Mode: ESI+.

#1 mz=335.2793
335.2743 5
195.1228 23 C8H19O5+ (C10H20 lost)
177.1124 7
151.0967 6 C6H15O4+ (C12H24O lost)
133.0860 39
107.0703 5 C4H11O3+
89.0598 100
85.1014 23
Call: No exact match. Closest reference: Tetraethyleneglycol monobutyl ether, CCCCOCCOCCOCCOCCO ([M+H]+ 251.1853), shifted by +84.0939 (+C6H12). Ion C18H39O5+, neutral C18H38O5. Treat the relationship as a lead only. RT 614 s.

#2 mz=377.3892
377.3894 100 precursor
349.2791 1
265.2640 15 C17H33N2+ (C8H16 lost)
153.1388 10 C9H17N2+
145.1011 1 C11H13+
123.0803 1
121.1009 1 C9H13+
109.1010 1 C8H13+
95.0855 1 C7H11+
93.0697 1 C7H9+
Call: Composition C25H49N2+; not identified further. Class: Azoles. RT 619 s.

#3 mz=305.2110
273.1853 21 C18H25O2+ (CH4O lost)
175.1118 11 C12H15O+ (C7H14O2 lost)
163.1120 13 C11H15O+ (C8H14O2 lost)
137.0598 100 C8H9O2+ (C11H20O lost)
111.0440 13 C6H7O2+ (C13H22O lost)
109.1011 13 C8H13+ (C11H16O3 lost)
109.0647 11 C7H9O+ (C12H20O2 lost)
95.0856 17 C7H11+
89.0599 17
81.0701 16 C6H9+
Call: Composition C19H29O3+; not identified further. RT 622 s.

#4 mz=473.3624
473.3669 6 precursor
437.1525 11
401.1763 21
237.1851 100 C15H25O2+
Call: Composition C30H49O4+; not identified further. RT 622 s.

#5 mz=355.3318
355.3313 6 precursor
226.1803 100 C13H24NO2+ (C8H19N lost)
184.1697 19 C11H22NO+ (C10H21NO lost)
172.1697 4 C10H22NO+ (C11H21NO lost)
142.1591 23 C9H20N+
86.0602 16 C4H8NO+
Call: C21H43N2O2+; most likely C21H42N2O2 as [M+H]+. No structure assigned. Class: Carboxylic acids and derivatives. RT 628 s.

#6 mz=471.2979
426.2407 100 C21H33FN3O5+ (C2H7N lost)
280.2637 10 C18H34NO+ (C5H6FN3O4 lost)
126.0915 76 C7H12NO+
118.0580 8
117.0549 27 C5H9O3+
109.1012 10 C8H13+
107.0855 9 C8H11+
98.0965 34 C6H12N+
95.0857 13 C7H11+
81.0703 13 C6H9+
Call: Ion C23H40FN4O5+; neutral C23H39FN4O5, RDBE 6; structure open. RT 630 s.

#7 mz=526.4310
509.4067 20 C27H57O8+ (NH3 lost)
327.2021 14 C14H31O8+ (C13H29N lost)
221.1381 5
177.1119 18
133.0860 73
117.0911 6 C6H13O2+
97.1011 5 C7H13+
89.0599 100
87.0441 7 C4H7O2+
85.1014 38 C6H13+
Call: C27H60NO8+; most likely C27H56O8 as [M+NH4]+. No structure assigned. RT 643 s.
Possible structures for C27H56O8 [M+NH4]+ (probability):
  CCCCCCCCCCCCCOCCOCCOCCOCCOCCOCCOCCO (0.19)
  CCCCCCCCCCCC(C)OCCOCCOCCOCCOCCOCCOCCO (in silico) (0.10)
  something else (0.71)

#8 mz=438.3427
421.3532 45
239.1491 44 C10H23O6+ (C12H25NO lost)
181.1224 16 C11H17O2+
177.1124 13 C8H17O4+
133.0860 71 C6H13O3+
103.0754 15 C5H11O2+
103.0392 17 C4H7O3+
89.0598 100 C4H9O2+
85.1014 59 C6H13+
83.0857 8 C6H11+
Call: C22H48NO7+; most likely C22H44O7 as [M+NH4]+. No structure assigned. RT 643 s.
Possible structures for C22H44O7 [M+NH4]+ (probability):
  3,6,9,12,15-Pentaoxaheptacosanoicacid, CCCCCCCCCCCCOCCOCCOCCOCCOCC(=O)O (0.30)
  CCCCCCCCCCCCOC(=O)COCCOCCOCCOCCO (in silico) (0.03)
  something else (0.67)

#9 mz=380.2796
335.2219 13 C20H31O4+ (C2H7N lost)
303.1957 16 C19H27O3+ (C3H11NO lost)
219.1382 100 C14H19O2+ (C8H19NO2 lost)
205.1225 6 C13H17O2+ (C9H21NO2 lost)
195.1228 11
133.0860 5
89.0598 9
Call: Composition C22H38NO4+; not identified further. RT 645 s.

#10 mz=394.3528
377.3266 74 C21H45O5+ (NH3 lost)
195.1229 86 C8H19O5+ (C13H29N lost)
177.1125 11
151.0967 9 C6H15O4+
133.0861 53
113.0964 11 C7H13O+
89.0599 100
87.0443 5 C4H7O2+
85.1014 55 C6H13+
85.0650 31 C5H9O+
Call: C21H48NO5+; most likely C21H44O5 as [M+NH4]+. No structure assigned. RT 645 s.
Possible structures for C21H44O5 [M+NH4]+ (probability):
  2-[2-[2-(2-tridecoxyethoxy)ethoxy]ethoxy]ethanol, CCCCCCCCCCCCCOCCOCCOCCOCCO (0.39)
  2-[2-[2-[2-(11-methyldodecoxy)ethoxy]ethoxy]ethoxy]ethanol, CC(C)CCCCCCCCCCOCCOCCOCCOCCO (0.11)
  CCCCCCCCCC(C)CCOCCOCCOCCOCCO (in silico) (0.03)
  something else (0.47)

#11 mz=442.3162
299.1492 15 C15H23O6+ (C9H21N lost)
291.2334 6
221.1173 5 C13H17O3+
165.0914 10 C10H13O2+
121.0650 11 C8H9O+
117.0547 100 C5H9O3+
87.0443 6 C4H7O2+
85.1014 9 C6H13+
Call: C24H44NO6+; most likely C24H40O6 as [M+NH4]+. No structure assigned. Class: Phenol ethers. RT 653 s.
Possible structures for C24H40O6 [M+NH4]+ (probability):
  CCCCCCCCCc1ccc(OCCOCCOCCOCC(=O)OC)cc1 (0.43)
  CCCCCCC(C)(C)c1ccc(OCCOCCOCCOCC(=O)OC)cc1 (in silico) (0.04)
  something else (0.53)

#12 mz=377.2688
377.2691 10 precursor
345.2440 4
261.1852 100 C17H25O2+ (C6H12O2 lost)
85.0650 10 C5H9O+
Call: Composition C23H37O4+; not identified further. RT 680 s.

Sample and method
Source given for the study: Ocean Environmental Samples
Instrument: Q Exactive
Study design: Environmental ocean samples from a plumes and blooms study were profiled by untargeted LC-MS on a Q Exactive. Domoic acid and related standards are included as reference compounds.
Method: Q Exactive LC-MS
Study: 220420 PlumesBlooms EnvMetabOrbi
